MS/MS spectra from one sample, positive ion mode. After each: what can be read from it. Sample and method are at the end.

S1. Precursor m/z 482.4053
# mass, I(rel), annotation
89.0594, 999, 
283.1759, 572, 
133.0858, 517, 
183.1745, 137, C12H23O+
177.1123, 98, 
195.1232, 66, C8H19O5+
298.8584, 42, 
416.8716, 42, 
239.1487, 41, C10H23O6+
438.0117, 40, 
165.1625, 37, 
124.0277, 34, 
Which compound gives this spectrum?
C25H56NO7+; most likely C25H52O7 as [M+NH4]+. No structure assigned. Class: Organooxygen compounds. Observed at 9.1 min.
Chance of each structure for C25H52O7 [M+NH4]+: CCCCCCCCCCCCCOCCOCCOCCOCCOCCOCCO, p=0.28; CCCCCCCCCCCC(C)OCCOCCOCCOCCOCCOCCO (in silico), p=0.06; something else, p=0.66

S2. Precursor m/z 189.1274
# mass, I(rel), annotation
119.0854, 999, C9H11+ (C4H6O lost)
147.0804, 433, C10H11O+ (C3H6 lost)
189.1277, 379, C13H17O+ precursor
105.0697, 277, C8H9+ (C5H8O lost)
174.1040, 274, C12H14O+•
133.1011, 257, C10H13+ (C3H4O lost)
91.0541, 201, C7H7+ (C6H10O lost)
55.0541, 166, C4H7+
159.0811, 165, C11H11O+ (C2H6 lost)
67.0540, 126, C5H7+
84.0803, 114, 
135.0803, 100, C9H11O+ (C4H6 lost)
121.0648, 85, C8H9O+ (C5H8 lost)
117.0699, 84, C9H9+ (C4H8O lost)
161.1329, 82, C12H17+ (CO lost)
160.0885, 76, 
143.0863, 70, C11H11+ (C2H6O lost)
79.0540, 65, C6H7+
119.0255, 59, 
Identity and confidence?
Level 4: C13H17O+. Observed at 9.1 min.

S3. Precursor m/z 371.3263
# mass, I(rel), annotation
268.2633, 999, C17H34NO+
89.0593, 100, 
81.0696, 41, C6H9+
135.0435, 40, C8H7O2+
233.8950, 38, 
169.9564, 35, 
What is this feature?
Composition C21H43N2O3+; not identified further. Class: Carboxylic acids and derivatives. Observed at 9.3 min.

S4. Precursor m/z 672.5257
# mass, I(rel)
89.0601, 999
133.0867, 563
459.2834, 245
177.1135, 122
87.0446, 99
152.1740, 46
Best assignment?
Unknown. Observed at 9.3 min.

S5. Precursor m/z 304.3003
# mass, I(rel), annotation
91.0540, 999, C7H7+
58.0650, 407, C3H8N+
304.3008, 279, C21H38N+ precursor
212.2377, 267, C14H30N+ (C7H8 lost)
65.0385, 12, 
255.2505, 10, 
What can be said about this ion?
Composition C21H38N+; not identified further. Class: Benzene and substituted derivatives. Observed at 9.4 min.

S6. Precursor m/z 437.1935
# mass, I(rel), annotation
437.1938, 999, C24H30NaO6+ precursor
303.1208, 250, C15H20NaO5+
89.0594, 118, 
239.1505, 44, 
133.0856, 40, 
Best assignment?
Composition C24H30NaO6+; not identified further. Observed at 9.4 min.
Chance of each structure for C24H30O6 [M+Na]+: Dimethyldibenzylidene sorbitol, Cc1ccc(C2OC3COC(c4ccc(C)c(C)c4)OC3C(C(O)CO)O2)cc1C, p=0.41; CCc1ccc(C2OC3COC(c4ccc(CC)cc4)OC3C(C(O)CO)O2)cc1, p=0.13; something else, p=0.46

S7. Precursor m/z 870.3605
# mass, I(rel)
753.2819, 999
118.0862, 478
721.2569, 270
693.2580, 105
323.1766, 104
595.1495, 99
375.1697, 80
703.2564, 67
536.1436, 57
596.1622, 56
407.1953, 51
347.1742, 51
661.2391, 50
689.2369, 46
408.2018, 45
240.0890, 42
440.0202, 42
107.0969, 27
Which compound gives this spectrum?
Not annotated. Observed at 9.5 min.

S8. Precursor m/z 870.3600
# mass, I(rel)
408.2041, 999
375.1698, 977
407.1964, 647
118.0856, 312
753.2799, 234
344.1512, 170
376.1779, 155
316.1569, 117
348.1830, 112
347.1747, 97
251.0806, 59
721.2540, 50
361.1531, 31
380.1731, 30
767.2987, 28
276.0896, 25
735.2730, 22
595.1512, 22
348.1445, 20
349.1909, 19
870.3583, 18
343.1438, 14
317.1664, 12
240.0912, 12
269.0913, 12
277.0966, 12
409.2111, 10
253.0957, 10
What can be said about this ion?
No annotation. Observed at 9.6 min.

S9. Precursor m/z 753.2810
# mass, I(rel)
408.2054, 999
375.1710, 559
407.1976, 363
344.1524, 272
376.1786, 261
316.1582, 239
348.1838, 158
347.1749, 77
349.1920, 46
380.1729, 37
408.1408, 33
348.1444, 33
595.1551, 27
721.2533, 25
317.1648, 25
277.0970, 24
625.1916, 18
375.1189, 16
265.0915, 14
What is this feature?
Unknown. Observed at 9.6 min.

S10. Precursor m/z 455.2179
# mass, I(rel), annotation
373.1553, 999, C23H21N2O3+ (C2H10O3 lost)
347.1765, 283, 
345.1609, 200, 
251.0455, 192, 
89.0594, 110, 
455.2207, 105, C25H31N2O6+ precursor
365.1855, 103, C22H25N2O3+ (C3H6O3 lost)
423.1918, 99, C24H27N2O5+ (CH4O lost)
391.1689, 76, 
284.0819, 69, 
355.1442, 69, C23H19N2O2+
133.0858, 65, 
237.0633, 62, 
317.0910, 58, 
251.0193, 54, 
124.9371, 51, 
90.9766, 47, 
Identity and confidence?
C25H31N2O6+; most likely C25H30N2O6 as [M+H]+. No structure assigned. Class: Diazanaphthalenes. Observed at 9.9 min.

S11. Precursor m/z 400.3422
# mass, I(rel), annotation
311.2949, 999, C20H39O2+ (C3H7NO2 lost)
116.0704, 502, C5H10NO2+
73.0281, 290, C3H5O2+
134.0809, 231, C5H12NO3+
70.0649, 69, C4H8N+
311.3358, 65, 
88.0759, 56, C4H10NO+
117.9597, 52, 
95.0848, 52, C7H11+
272.1143, 44, 
81.0133, 43, 
119.9588, 41, 
What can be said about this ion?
Composition C23H46NO4+; not identified further. Observed at 10.1 min.

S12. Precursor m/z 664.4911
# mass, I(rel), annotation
523.4716, 999, C33H63O4+
81.0695, 137, C6H9+
95.0851, 107, C7H11+
109.1007, 79, C8H13+
97.1006, 73, C7H13+
123.1162, 65, C9H15+
83.0853, 52, C6H11+
89.0593, 52, 
111.1166, 32, 
254.2478, 28, 
236.1203, 24, 
216.9509, 24, 
415.8134, 23, 
98.9763, 21, 
What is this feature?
[M+H]+ of PE 30:0, C35H70NO8P (rule-based lipid annotation). Observed at 10.3 min.

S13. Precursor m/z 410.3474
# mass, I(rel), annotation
89.0595, 999, 
133.0859, 540, 
239.1493, 498, C10H23O6+
195.1229, 92, C8H19O5+
177.1124, 76, 
151.0967, 46, C6H15O4+
Best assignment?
C21H48NO6+; most likely C21H44O6 as [M+NH4]+. No structure assigned. Class: Organooxygen compounds. Observed at 10.5 min.
Chance of each structure for C21H44O6 [M+NH4]+: 2-[2-[2-[2-(2-undecoxyethoxy)ethoxy]ethoxy]ethoxy]ethanol, CCCCCCCCCCCOCCOCCOCCOCCOCCO, p=0.43; CCCCCCCCCC(C)OCCOCCOCCOCCOCCO, p=0.19; CCCCCCCCC(CC)OCCOCCOCCOCCOCCO, p=0.06; something else, p=0.32

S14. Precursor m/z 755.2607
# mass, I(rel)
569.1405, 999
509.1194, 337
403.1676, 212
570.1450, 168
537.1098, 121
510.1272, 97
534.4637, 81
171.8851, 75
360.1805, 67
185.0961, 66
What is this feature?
Not annotated. Observed at 10.6 min.

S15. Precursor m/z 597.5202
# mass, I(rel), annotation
115.0862, 999, C5H11N2O+
351.3005, 340, C21H39N2O2+
369.3105, 209, C21H41N2O3+
597.5206, 172, C35H69N2O5+ precursor
352.2845, 90, C21H38NO3+
116.0702, 84, C5H10NO2+
333.2903, 82, 
337.2850, 51, C20H37N2O2+
343.2953, 42, C19H39N2O3+
237.2219, 38, 
355.2938, 32, 
579.5120, 31, 
387.3199, 28, 
133.0973, 27, 
89.0592, 26, 
141.0656, 23, 
83.0853, 21, 
133.0856, 20, 
97.1007, 18, 
305.2954, 18, 
319.2753, 16, 
97.0756, 15, 
81.0694, 15, 
113.0702, 15, 
135.1160, 15, 
95.0852, 15, 
123.1171, 14, 
370.2976, 13, 
Identity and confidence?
C35H69N2O5+; most likely C35H68N2O5 as [M+H]+. No structure assigned. Class: Carboxylic acids and derivatives. Observed at 10.7 min.
Chance of each structure for C35H68N2O5 [M+H]+: CCCCCCCCCCCCCC(=O)OC(CCCCCCCCCCCCC)CC(=O)NC(CCCN)C(=O)O (in silico), p=0.16; something else, p=0.84

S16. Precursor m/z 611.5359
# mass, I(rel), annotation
115.0861, 999, C5H11N2O+
351.3002, 313, C21H39N2O2+
369.3106, 190, C21H41N2O3+
611.5350, 156, C36H71N2O5+ precursor
352.2841, 99, C21H38NO3+
116.0702, 97, C5H10NO2+
333.2898, 83, C21H37N2O+
357.3108, 40, C20H41N2O3+
387.3216, 32, 
133.0967, 28, 
237.2212, 28, 
365.3155, 28, 
141.0656, 26, 
159.0759, 23, 
593.5233, 22, 
95.0851, 20, 
81.0695, 20, 
83.0851, 20, 
305.2949, 20, 
97.1008, 19, 
97.0756, 18, 
121.1008, 14, 
383.3267, 14, 
309.2904, 13, 
113.0705, 13, 
219.2107, 11, 
157.0968, 11, 
109.1006, 11, 
Best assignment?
C36H71N2O5+; most likely C36H70N2O5 as [M+H]+. No structure assigned. Class: Carboxylic acids and derivatives. Observed at 10.8 min.
Chance of each structure for C36H70N2O5 [M+H]+: CCCCCCCCCCCCCC(CC(=O)NC(CCCN)C(=O)O)OC(=O)CCCCCCCCCCCC(C)C (in silico), p=0.08; CCCCCCCCCCCCCCC(=O)OC(CCCCCCCCCCCCC)CC(=O)NC(CCCN)C(=O)O (in silico), p=0.03; CC(C)CCCCCCCCCCCC(=O)OC(CCCCCCCCCCC(C)C)CC(=O)NC(CCCN)C(=O)O (in silico), p=0.03; something else, p=0.86

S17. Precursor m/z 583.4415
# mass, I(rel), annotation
89.0594, 999, C4H9O2+
133.0859, 590, C6H13O3+
177.1123, 106, C8H17O4+
87.0438, 74, C4H7O2+
415.2538, 70, C18H39O10+
283.2834, 39, 
371.2283, 31, 
282.2815, 29, 
221.1385, 26, 
327.2010, 20, 
538.5380, 18, 
131.0701, 17, 
283.1740, 16, 
239.1499, 15, 
299.3063, 12, 
323.2845, 12, 
372.2332, 11, 
300.3104, 10, 
What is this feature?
[M+H]+ of C30H62O10: Polidocanol, CCCCCCCCCCCCOCCOCCOCCOCCOCCOCCOCCOCCOCCO, or an isomer much like it. Class: Organooxygen compounds. Observed at 10.8 min.
Chance of each structure for C30H62O10 [M+H]+: Polidocanol, CCCCCCCCCCCCOCCOCCOCCOCCOCCOCCOCCOCCOCCO, p=0.94; something else, p=0.06

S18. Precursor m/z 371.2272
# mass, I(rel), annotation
89.0595, 999, C4H9O2+
133.0859, 346, C6H13O3+
73.0466, 202, 
91.0572, 115, 
116.0704, 63, 
87.0438, 52, C4H7O2+
285.0096, 46, 
177.1118, 35, 
268.9776, 21, 
115.0867, 19, 
114.0732, 19, 
127.8555, 18, 
355.4299, 13, 
What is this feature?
Composition C16H35O9+; not identified further. Class: Organooxygen compounds. Possibly formed in the source. Observed at 10.8 min.

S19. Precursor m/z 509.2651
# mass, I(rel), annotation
495.2486, 999, C28H35N2O6+ (CH2 lost)
509.2645, 953, C29H37N2O6+ precursor
389.1862, 541, C24H25N2O3+
277.0970, 477, C17H13N2O2+
407.1965, 411, C24H27N2O4+
421.2122, 398, C25H29N2O4+ (C4H8O2 lost)
362.1984, 310, C23H26N2O2+•
375.1698, 306, C23H23N2O3+
337.1181, 304, C19H17N2O4+
330.1725, 220, C22H22N2O+•
236.0579, 206, C14H8N2O2+•
268.0841, 174, C15H12N2O3+•
322.0946, 158, C18H14N2O4+•
357.1592, 157, 
89.0593, 143, 
348.1833, 140, C22H24N2O2+•
302.1777, 130, C21H22N2+•
393.1813, 123, C23H25N2O4+
329.1645, 116, C22H21N2O+
361.1909, 112, C23H25N2O2+
477.2391, 110, C28H33N2O5+ (CH4O lost)
290.0679, 102, C17H10N2O3+•
278.1049, 97, 
133.0854, 94, 
305.0926, 93, C18H13N2O3+
208.0627, 91, 
406.1881, 87, 
347.1749, 87, C22H23N2O2+
Best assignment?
C29H37N2O6+; most likely C29H36N2O6 as [M+H]+. No structure assigned. Class: Diazanaphthalenes. Observed at 11.0 min.

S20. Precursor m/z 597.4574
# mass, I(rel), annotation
89.0595, 999, C4H9O2+
133.0860, 593, C6H13O3+
177.1126, 102, C8H17O4+
415.2559, 77, 
87.0439, 66, C4H7O2+
371.2278, 61, C16H35O9+
372.2328, 36, 
134.0894, 32, 
90.0632, 27, 
327.1999, 23, 
221.1386, 15, 
131.0703, 14, 
364.9987, 12, 
160.9023, 11, 
113.0434, 11, 
Identity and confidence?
C31H65O10+; most likely C31H64O10 as [M+H]+. No structure assigned. Observed at 11.1 min.
Chance of each structure for C31H64O10 [M+H]+: CCCCCCCCCCCCCOCCOCCOCCOCCOCCOCCOCCOCCOCCO, p=0.15; something else, p=0.85

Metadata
Organism: Amycolatopsis japonicum
Instrument: Orbitrap ID-X
Preparation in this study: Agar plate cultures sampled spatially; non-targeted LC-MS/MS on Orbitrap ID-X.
Genotype: EDDS gene deletion mutant
Setting: agar plate
Dataset: Spatial Metabolomics of Amycolatopsis japonicum and different soil strain interactions
MassIVE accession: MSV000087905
